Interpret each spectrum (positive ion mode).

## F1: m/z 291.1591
95.0855 8 C7H11+
105.0700 8 C8H9+
107.0855 12 C8H11+
109.0647 12 C7H9O+
119.0855 13 C9H11+
121.1011 10 C9H13+
133.1011 10 C10H13+
143.0853 9 C11H11+
145.1012 16 C11H13+
147.0807 10 C10H11O+
147.1170 10 C11H15+
149.0962 8 C10H13O+
157.1013 15 C12H13+
159.1169 12 C12H15+
161.0964 12 C11H13O+
171.1168 16 C13H15+
173.0963 8 C12H13O+
173.1327 13 C13H17+
175.1121 11 C12H15O+
185.1325 18 C14H17+
187.1118 13 C13H15O+
189.1277 11 C13H17O+
199.1486 8 C15H19+
203.1433 12 C14H19O+
213.1272 14 C15H17O+
217.1223 10
227.1436 18 C16H19O+
231.1375 20 C15H19O2+
245.1537 25 C16H21O2+
246.1145 11
250.1455 8
255.1384 20 C17H19O2+
259.1452 11
273.1492 47 C17H21O3+
273.1847 16
291.1601 100 C17H23O4+ precursor
Result: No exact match. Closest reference: Burrodin, C=C1C(=O)OC2CC(C)C3C(O)CC(=O)C3(C)CC12 ([M+H]+ 265.1434), shifted by +26.0157 (+C2H2). Likely C17H22O4, observed as [M+H]+. The link is tentative. Retention 6.1 min.

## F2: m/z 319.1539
107.0855 6 C8H11+
109.0648 7 C7H9O+
119.0856 8 C9H11+
135.0805 7 C9H11O+
136.0757 12
145.1013 9 C11H13+
150.0551 9
157.1014 9 C12H13+
159.1169 8 C12H15+
161.0962 7 C11H13O+
171.1168 11 C13H15+
173.0960 9 C12H13O+
185.1324 8 C14H17+
187.1124 7 C13H15O+
195.1169 6 C15H15+
199.1113 7 C14H15O+
199.1484 6 C15H19+
209.1330 6 C16H17+
213.1276 11 C15H17O+
217.1228 6 C14H17O2+
227.1431 8 C16H19O+
231.1388 6 C15H19O2+
241.1213 7 C16H17O2+
241.1590 7 C17H21O+
245.1539 7 C16H21O2+
255.1384 13 C17H19O2+
255.1743 8
259.1335 8 C16H19O3+
273.1490 17 C17H21O3+
273.1849 7
283.1333 8 C18H19O3+
283.1695 15
287.1407 7
301.1439 29 C18H21O4+
301.1802 21
319.1532 100 C18H23O5+ precursor
Result: The ion is C18H23O5+. Retention 6.2 min.

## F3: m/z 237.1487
81.0701 4 C6H9+
83.0493 3 C5H7O+
93.0699 5 C7H9+
95.0492 2 C6H7O+
99.0441 8 C5H7O2+
105.0699 3 C8H9+
107.0856 5 C8H11+
109.0648 6 C7H9O+
119.0856 5 C9H11+
121.0648 7 C8H9O+
121.1011 4 C9H13+
123.0804 2 C8H11O+
131.0856 5 C10H11+
133.1012 5 C10H13+
135.0805 7 C9H11O+
135.1168 3 C10H15+
137.0597 7 C8H9O2+
139.0755 4 C8H11O2+
145.1012 3 C11H13+
149.0962 4 C10H13O+
149.1328 2 C11H17+
151.0754 3 C9H11O2+
153.0910 2 C9H13O2+
159.1169 29 C12H15+
161.0962 4 C11H13O+
163.0754 10 C10H11O2+
163.1119 2 C11H15O+
173.1326 6 C13H17+
177.0914 3 C11H13O2+
177.1274 12 C12H17O+
181.0860 17 C10H13O3+
191.1065 3 C12H15O2+
191.1431 4 C13H19O+
201.1272 4 C14H17O+
219.1381 14 C14H19O2+
237.1485 100 C14H21O3+ precursor
Result: Likely formula C14H20O3 ([M+H]+, ion C14H21O3+). Retention 6.2 min.

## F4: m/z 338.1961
101.0598 14
107.0855 6 C8H11+
119.0855 5 C9H11+
133.1014 6 C10H13+
145.1012 5 C11H13+
147.1168 20 C11H15+
157.1012 5 C12H13+
159.1169 5 C12H15+
161.0961 5 C11H13O+
171.1166 7
173.0964 6 C12H13O+
173.1326 5 C13H17+
175.1116 6 C12H15O+
187.1118 5 C13H15O+
197.1325 6
213.1637 5
215.1439 6 C15H19O+
217.1224 7 C14H17O2+
229.1588 9 C16H21O+
231.1380 6 C15H19O2+
233.1535 5 C15H21O2+
239.1429 7 C17H19O+
243.1381 11 C16H19O2+
245.1180 5
257.1537 48 C17H21O2+
259.1687 6
261.1489 8
275.1643 21 C17H23O3+
285.1486 25 C18H21O3+
303.1237 8
303.1589 100 C18H23O4+
320.1550 5
320.1888 8
321.1335 16
321.1691 91 C18H25O5+
338.1978 30 C18H28NO5+ precursor
Result: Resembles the [M+NH4]+ spectrum of Ambrosic acid (C=C(C(=O)O)C1CC2(C)C(=O)CCC23OC1CC3C, m/z 282.1700); the precursor differs by +C3H4O. That gives C18H24O5 ([M+NH4]+). Treat the relationship as a lead only. Retention 6.2 min.

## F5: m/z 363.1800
93.0701 5 C7H9+
95.0855 5 C7H11+
105.0699 5 C8H9+
107.0856 5 C8H11+
109.0651 6 C7H9O+
119.0855 6 C9H11+
123.0806 5 C8H11O+
133.1012 6 C10H13+
135.0807 7 C9H11O+
143.0854 6 C11H11+
145.1013 6 C11H13+
157.1015 6 C12H13+
159.1171 6 C12H15+
161.0965 5 C11H13O+
171.1170 7 C13H15+
173.0967 6 C12H13O+
185.0965 7 C13H13O+
186.0992 5
187.1121 6 C13H15O+
197.1325 5 C15H17+
201.1278 5 C14H17O+
202.1221 10
203.1261 17
229.1222 5 C15H17O2+
239.1431 6 C17H19O+
243.1371 6 C16H19O2+
253.1590 5 C18H21O+
257.1537 7 C17H21O2+
281.1541 8 C19H21O2+
285.1492 8 C18H21O3+
299.1646 12 C19H23O3+
317.1753 5 C19H25O4+
327.1593 14 C20H23O4+
345.1703 23 C20H25O5+
346.1696 7
363.1790 100 C20H27O6+ precursor
Result: Likely formula C20H26O6 ([M+H]+, ion C20H27O6+). Retention 6.1 min.

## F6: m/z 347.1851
81.0701 5 C6H9+
83.0493 5 C5H7O+
93.0700 5 C7H9+
109.0649 6 C7H9O+
119.0854 6 C9H11+
123.0805 6 C8H11O+
133.1013 6 C10H13+
135.0807 5 C9H11O+
145.1012 7 C11H13+
149.0963 6 C10H13O+
157.1013 8 C12H13+
159.1169 5 C12H15+
161.0960 6 C11H13O+
171.1165 7 C13H15+
173.0955 6 C12H13O+
183.1171 6 C14H15+
185.1328 5 C14H17+
187.1113 5 C13H15O+
197.1334 6 C15H17+
199.1116 6 C14H15O+
213.1280 6 C15H17O+
223.1485 5 C17H19+
225.1281 5 C16H17O+
227.1064 5 C15H15O2+
227.1430 5 C16H19O+
241.1219 6 C16H17O2+
255.1371 5 C17H19O2+
269.1537 9 C18H21O2+
283.1693 13 C19H23O2+
287.1651 6 C18H23O3+
301.1801 10 C19H25O3+
311.1642 16 C20H23O3+
315.1389 6
329.1393 9
329.1752 30 C20H25O4+
347.1843 100 C20H27O5+ precursor
Result: The ion is C20H27O5+. Retention 6.2 min.

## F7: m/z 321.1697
93.0701 9 C7H9+
107.0855 9 C8H11+
109.0649 12 C7H9O+
119.0857 11 C9H11+
121.1012 9 C9H13+
123.0807 10 C8H11O+
133.1013 12 C10H13+
135.0802 9 C9H11O+
145.1013 20 C11H13+
147.0806 8 C10H11O+
149.0962 8 C10H13O+
157.1013 13 C12H13+
159.1170 12 C12H15+
161.0964 12 C11H13O+
171.1171 12 C13H15+
173.0961 11 C12H13O+
173.1325 12 C13H17+
175.1120 11 C12H15O+
185.1330 9 C14H17+
187.1116 10 C13H15O+
191.1069 9 C12H15O2+
197.1324 10 C15H17+
201.1275 10 C14H17O+
203.1063 9 C13H15O2+
215.1436 15 C15H19O+
217.1228 9 C14H17O2+
239.1435 12 C17H19O+
243.1383 16 C16H19O2+
257.1541 24 C17H21O2+
261.1488 13 C16H21O3+
275.1645 18 C17H23O3+
285.1490 30 C18H21O3+
285.1846 10
303.1594 52 C18H23O4+
303.1953 10
321.1693 100 C18H25O5+ precursor
Result: Likely formula C18H24O5 ([M+H]+, ion C18H25O5+). Retention 6.1 min.

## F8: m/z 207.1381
83.0493 11 C5H7O+
95.0855 8 C7H11+
107.0855 6 C8H11+
109.0649 7 C7H9O+
119.0857 5 C9H11+
121.1012 6 C9H13+
123.0804 100 C8H11O+
147.1168 9 C11H15+
149.0962 10 C10H13O+
161.1326 8 C12H17+
165.1276 8 C11H17O+
171.1168 7 C13H15+
189.1274 21 C13H17O+
207.1380 63 C13H19O2+ precursor
Result: The ion is C13H19O2+. Retention 6.2 min.

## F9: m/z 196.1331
150.0914 11 C9H12NO+
164.1070 4 C10H14NO+
178.1227 100 C11H16NO+
196.1332 77 C11H18NO2+ precursor
Result: The ion is C11H18NO2+. Retention 6.2 min.

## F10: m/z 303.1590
83.0493 5 C5H7O+
97.0650 5 C6H9O+
105.0698 4 C8H9+
107.0855 5 C8H11+
109.0647 6 C7H9O+
119.0856 6 C9H11+
131.0855 5 C10H11+
145.1012 6 C11H13+
147.0802 5 C10H11O+
157.1014 9 C12H13+
159.0803 5 C11H11O+
159.1168 6 C12H15+
161.0961 5 C11H13O+
171.1168 9 C13H15+
173.0964 8 C12H13O+
173.1327 5 C13H17+
175.1239 10
185.0959 5 C13H13O+
187.1119 6 C13H15O+
189.1272 4 C13H17O+
197.1327 7 C15H17+
199.1121 5 C14H15O+
201.0904 5 C13H13O2+
201.1272 6 C14H17O+
211.1481 5 C16H19+
215.1433 8 C15H19O+
219.1018 20 C13H15O3+
225.1277 8 C16H17O+
229.1588 5 C16H21O+
239.1432 9 C17H19O+
243.1366 17
257.1535 14 C17H21O2+
267.1385 6 C18H19O2+
285.1492 23 C18H21O3+
285.1850 8
303.1590 100 C18H23O4+ precursor
Result: The ion is C18H23O4+. Retention 6.2 min.

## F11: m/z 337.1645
107.0855 11 C8H11+
109.0648 13 C7H9O+
119.0857 11 C9H11+
123.0804 11 C8H11O+
133.1012 12 C10H13+
135.0804 12 C9H11O+
145.1012 15 C11H13+
149.0961 12 C10H13O+
157.1018 11 C12H13+
159.0810 11 C11H11O+
159.1166 16 C12H15+
161.0960 11 C11H13O+
171.1169 12 C13H15+
173.0965 11 C12H13O+
173.1328 10 C13H17+
175.1115 15 C12H15O+
185.1325 12 C14H17+
187.1119 11 C13H15O+
189.1275 11 C13H17O+
213.1274 12 C15H17O+
217.1228 11 C14H17O2+
227.1432 12 C16H19O+
231.1387 13 C15H19O2+
245.1535 11 C16H21O2+
255.1385 11 C17H19O2+
259.1331 14 C16H19O3+
273.1487 18 C17H21O3+
291.1598 11 C17H23O4+
292.1914 13
301.1436 20 C18H21O4+
301.1799 23
309.1437 14
319.1546 40 C18H23O5+
319.1903 23
320.1558 19
337.1629 100 C18H25O6+ precursor
Result: Likely formula C18H24O6 ([M+H]+, ion C18H25O6+). Retention 6.2 min.

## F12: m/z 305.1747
95.0857 6 C7H11+
107.0856 7 C8H11+
109.0647 7 C7H9O+
119.0856 7 C9H11+
133.1013 8 C10H13+
135.0805 7 C9H11O+
143.0856 6 C11H11+
145.1012 8 C11H13+
147.0804 7 C10H11O+
157.1013 11 C12H13+
159.1169 10 C12H15+
161.0962 12 C11H13O+
171.1168 10 C13H15+
173.0961 8 C12H13O+
173.1326 7 C13H17+
175.1121 7 C12H15O+
185.0967 7 C13H13O+
185.1326 6 C14H17+
187.1118 10 C13H15O+
189.0909 7 C12H13O2+
189.1277 6 C13H17O+
199.1118 6 C14H15O+
199.1480 9 C15H19+
201.1276 9 C14H17O+
203.1068 9 C13H15O2+
221.1175 21 C13H17O3+
227.1433 15 C16H19O+
229.1227 7 C15H17O2+
241.1590 14 C17H21O+
245.1535 15 C16H21O2+
259.1338 7 C16H19O3+
259.1695 13 C17H23O2+
269.1535 16 C18H21O2+
287.1291 9
287.1646 39 C18H23O3+
305.1752 100 C18H25O4+ precursor
Result: The ion is C18H25O4+. Retention 6.2 min.

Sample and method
Source given for the study: environmental samples
MS platform: Q Exactive
Method: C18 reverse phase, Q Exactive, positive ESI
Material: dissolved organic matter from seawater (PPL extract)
Extract: solid phase extraction (PPL), methanol
Setting: oxycline
Data set: Lab ETNP 2017 and 2018
Keywords: DOM, marine metabolomes
